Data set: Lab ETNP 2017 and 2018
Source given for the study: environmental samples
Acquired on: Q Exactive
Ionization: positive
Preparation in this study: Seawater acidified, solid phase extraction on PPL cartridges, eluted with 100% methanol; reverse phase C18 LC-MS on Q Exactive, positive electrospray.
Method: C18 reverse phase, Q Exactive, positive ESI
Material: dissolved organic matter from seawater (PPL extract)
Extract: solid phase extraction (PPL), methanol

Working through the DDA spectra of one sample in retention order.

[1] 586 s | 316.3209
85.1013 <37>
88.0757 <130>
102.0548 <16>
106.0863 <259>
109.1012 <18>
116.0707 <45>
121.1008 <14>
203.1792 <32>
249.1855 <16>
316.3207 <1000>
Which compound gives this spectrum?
Composition C19H42NO2+; not identified further. Estimated probability 1.00.
Peak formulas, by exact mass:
316.3207 C19H42NO2+ precursor
121.1008 C9H13+
109.1012 C8H13+
85.1013 C6H13+

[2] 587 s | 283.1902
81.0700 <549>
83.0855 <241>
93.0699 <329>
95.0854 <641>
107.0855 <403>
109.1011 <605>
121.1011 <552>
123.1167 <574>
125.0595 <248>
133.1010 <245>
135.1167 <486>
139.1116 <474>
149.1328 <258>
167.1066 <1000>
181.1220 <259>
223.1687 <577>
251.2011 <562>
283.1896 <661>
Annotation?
C16H27O4+; most likely C16H26O4 as [M+H]+. No structure assigned. Estimated probability 0.89.
Peak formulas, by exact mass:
283.1896 C16H27O4+ precursor
223.1687 C14H23O2+ loss of C2H4O2
181.1220 C11H17O2+
167.1066 C10H15O2+
149.1328 C11H17+
139.1116 C9H15O+
135.1167 C10H15+
133.1010 C10H13+
125.0595 C7H9O2+
123.1167 C9H15+
121.1011 C9H13+
109.1011 C8H13+
107.0855 C8H11+
95.0854 C7H11+
93.0699 C7H9+
83.0855 C6H11+
81.0700 C6H9+

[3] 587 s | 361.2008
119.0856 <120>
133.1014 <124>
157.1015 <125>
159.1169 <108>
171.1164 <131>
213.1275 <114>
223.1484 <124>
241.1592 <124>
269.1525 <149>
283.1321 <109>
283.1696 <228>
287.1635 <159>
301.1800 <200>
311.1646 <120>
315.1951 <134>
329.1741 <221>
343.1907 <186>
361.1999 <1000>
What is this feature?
Composition C21H29O5+; not identified further. Estimated probability 0.99.
Peak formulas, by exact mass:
361.1999 C21H29O5+ precursor
343.1907 C21H27O4+ loss of H2O
329.1741 C20H25O4+ loss of CH4O
315.1951 C20H27O3+ loss of CH2O2
311.1646 C20H23O3+ loss of CH6O2
301.1800 C19H25O3+ loss of C2H4O2
287.1635 C18H23O3+ loss of C3H6O2
283.1696 C19H23O2+ loss of C2H6O3
283.1321 C18H19O3+ loss of C3H10O2
241.1592 C17H21O+
223.1484 C17H19+
213.1275 C15H17O+
171.1164 C13H15+
159.1169 C12H15+
157.1015 C12H13+
133.1014 C10H13+
119.0856 C9H11+

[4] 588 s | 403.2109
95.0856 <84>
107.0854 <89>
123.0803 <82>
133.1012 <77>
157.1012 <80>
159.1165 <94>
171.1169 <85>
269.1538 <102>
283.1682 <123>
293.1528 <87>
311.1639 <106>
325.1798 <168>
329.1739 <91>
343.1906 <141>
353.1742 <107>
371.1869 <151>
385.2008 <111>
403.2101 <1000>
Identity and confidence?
Composition C23H31O6+; not identified further. Estimated probability 1.00.
Peak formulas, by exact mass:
403.2101 C23H31O6+ precursor
385.2008 C23H29O5+ loss of H2O
353.1742 C22H25O4+ loss of CH6O2
343.1906 C21H27O4+ loss of C2H4O2
329.1739 C20H25O4+ loss of C3H6O2
325.1798 C21H25O3+ loss of C2H6O3
311.1639 C20H23O3+ loss of C3H8O3
293.1528 C20H21O2+
269.1538 C18H21O2+
171.1169 C13H15+
159.1165 C12H15+
157.1012 C12H13+
133.1012 C10H13+
123.0803 C8H11O+
107.0854 C8H11+
95.0856 C7H11+

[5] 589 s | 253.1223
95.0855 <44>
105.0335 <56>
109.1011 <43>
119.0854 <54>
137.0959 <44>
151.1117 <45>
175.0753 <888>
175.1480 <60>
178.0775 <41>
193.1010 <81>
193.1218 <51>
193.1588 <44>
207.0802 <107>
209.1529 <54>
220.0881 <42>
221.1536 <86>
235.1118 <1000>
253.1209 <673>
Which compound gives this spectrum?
Composition C17H17O2+; not identified further. Estimated probability 1.00.
Peak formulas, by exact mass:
253.1209 C17H17O2+ precursor
235.1118 C17H15O+ loss of H2O
207.0802 C15H11O+ loss of C2H6O
193.1010 C15H13+ loss of C2H4O2
175.0753 C11H11O2+ loss of C6H6
137.0959 C9H13O+
119.0854 C9H11+
105.0335 C7H5O+
95.0855 C7H11+

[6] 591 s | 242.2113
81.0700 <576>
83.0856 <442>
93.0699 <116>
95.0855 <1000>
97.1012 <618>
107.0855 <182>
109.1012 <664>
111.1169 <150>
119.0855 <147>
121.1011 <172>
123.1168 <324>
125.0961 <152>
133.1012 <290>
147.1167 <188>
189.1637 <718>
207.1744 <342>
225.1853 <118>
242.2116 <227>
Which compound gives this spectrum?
Composition C14H28NO2+; not identified further. Estimated probability 1.00.
Peak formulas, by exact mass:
242.2116 C14H28NO2+ precursor
225.1853 C14H25O2+ loss of NH3
207.1744 C14H23O+ loss of H2O + NH3
189.1637 C14H21+ loss of 2 H2O + NH3
147.1167 C11H15+ loss of C3H13NO2
133.1012 C10H13+
125.0961 C8H13O+
123.1168 C9H15+
121.1011 C9H13+
119.0855 C9H11+
111.1169 C8H15+
109.1012 C8H13+
107.0855 C8H11+
97.1012 C7H13+
95.0855 C7H11+
93.0699 C7H9+
83.0856 C6H11+
81.0700 C6H9+

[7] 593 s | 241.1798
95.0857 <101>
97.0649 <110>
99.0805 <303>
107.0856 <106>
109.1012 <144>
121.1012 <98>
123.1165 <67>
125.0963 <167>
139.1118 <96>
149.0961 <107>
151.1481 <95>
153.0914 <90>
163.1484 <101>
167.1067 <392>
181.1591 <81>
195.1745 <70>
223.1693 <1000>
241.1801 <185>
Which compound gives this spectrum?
C14H25O3+; most likely C14H24O3 as [M+H]+. No structure assigned. Estimated probability 0.84.
Peak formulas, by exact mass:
241.1801 C14H25O3+ precursor
223.1693 C14H23O2+ loss of H2O
195.1745 C13H23O+ loss of CH2O2
181.1591 C12H21O+ loss of C2H4O2
167.1067 C10H15O2+ loss of C4H10O
163.1484 C12H19+ loss of C2H6O3
153.0914 C9H13O2+ loss of C5H12O
151.1481 C11H19+ loss of C3H6O3
139.1118 C9H15O+
125.0963 C8H13O+
123.1165 C9H15+
121.1012 C9H13+
109.1012 C8H13+
107.0856 C8H11+
99.0805 C6H11O+
97.0649 C6H9O+
95.0857 C7H11+

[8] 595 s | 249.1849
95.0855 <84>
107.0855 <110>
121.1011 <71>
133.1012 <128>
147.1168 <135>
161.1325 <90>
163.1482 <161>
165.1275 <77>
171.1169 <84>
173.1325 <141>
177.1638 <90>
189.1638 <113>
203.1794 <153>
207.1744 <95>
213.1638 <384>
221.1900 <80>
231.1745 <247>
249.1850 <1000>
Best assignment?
Composition C16H25O2+; not identified further. Estimated probability 1.00.
Peak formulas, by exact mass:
249.1850 C16H25O2+ precursor
231.1745 C16H23O+ loss of H2O
221.1900 C15H25O+ loss of CO
213.1638 C16H21+ loss of 2 H2O
207.1744 C14H23O+ loss of C2H2O
203.1794 C15H23+ loss of CH2O2
189.1638 C14H21+ loss of C2H4O2
177.1638 C13H21+ loss of C3H4O2
173.1325 C13H17+ loss of C3H8O2
171.1169 C13H15+ loss of C3H10O2
165.1275 C11H17O+ loss of C5H8O
163.1482 C12H19+ loss of C4H6O2
161.1325 C12H17+ loss of C4H8O2
147.1168 C11H15+
133.1012 C10H13+
121.1011 C9H13+
107.0855 C8H11+
95.0855 C7H11+
